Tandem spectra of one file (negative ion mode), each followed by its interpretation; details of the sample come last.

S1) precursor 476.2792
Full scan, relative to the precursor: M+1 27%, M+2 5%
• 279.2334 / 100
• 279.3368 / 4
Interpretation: Level 3: LPE 18:2 | C23H44NO7P | [M-H]-. Retention time: 6.7 min. Energy setting: 30.
Annotated peaks: 279.2334: C18H31O2- (C5H12NO5P lost)

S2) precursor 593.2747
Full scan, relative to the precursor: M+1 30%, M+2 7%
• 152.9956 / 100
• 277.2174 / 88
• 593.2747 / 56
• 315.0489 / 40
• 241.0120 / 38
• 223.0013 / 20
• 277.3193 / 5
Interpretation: Fragments are those of a lysophosphatidylinositol. Mass fits LPI 18:3, C27H47O12P, as [M-H]-. Retention time: 6.8 min. Energy setting: 30.
Annotated peaks: 152.9956: C3H6O5P- | 223.0013: C6H8O7P- | 241.0120: C6H10O8P- | 277.2174: C18H29O2- | 593.2747: precursor

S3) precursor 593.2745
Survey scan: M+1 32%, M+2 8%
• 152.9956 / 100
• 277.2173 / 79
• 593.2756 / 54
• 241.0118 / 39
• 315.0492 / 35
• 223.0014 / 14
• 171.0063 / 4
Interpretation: LPI 18:3, C27H47O12P, [M-H]-; lysophosphatidylinositol by its class-specific fragments. Retention time: 6.9 min. Energy setting: 30.
Annotated peaks: 152.9956: C3H6O5P- | 171.0063: C3H8O6P- | 223.0014: C6H8O7P- | 241.0118: C6H10O8P- | 277.2173: C18H29O2- | 593.2756: precursor

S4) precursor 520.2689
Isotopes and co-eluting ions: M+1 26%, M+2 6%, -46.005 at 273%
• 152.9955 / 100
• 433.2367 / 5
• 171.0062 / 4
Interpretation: The ion is C24H43NO9P-. Class: Glycerophospholipids. Confidence 1.00. Retention time: 6.9 min. Energy setting: 30.
Annotated peaks: 152.9955: C3H6O5P- | 171.0062: C3H8O6P- | 433.2367: C21H38O7P- (C3H5NO2 lost)

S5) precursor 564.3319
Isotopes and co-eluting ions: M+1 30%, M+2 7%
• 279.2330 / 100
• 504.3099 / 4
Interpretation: [M+HCOO]- of LPC 18:2, C26H50NO7P (rule-based lipid annotation). The chain is known only by its carbons and double bonds. Retention time: 6.9 min. Energy setting: 30.
Annotated peaks: 279.2330: C18H31O2- | 504.3099: C25H47NO7P- (C2H4O2 lost)

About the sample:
Source: Ipomoea batatas
Acquired on: Shimadzu LCMS-9030
Method: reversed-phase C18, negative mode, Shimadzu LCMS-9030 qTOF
Material: leaves
Extract: 80% methanol
Strain: Jane
Run details: chromatography: Reversed phase; Shim pack Velox C18 (100 x 2.1 mm, 2.7 um); number: 3
Dataset: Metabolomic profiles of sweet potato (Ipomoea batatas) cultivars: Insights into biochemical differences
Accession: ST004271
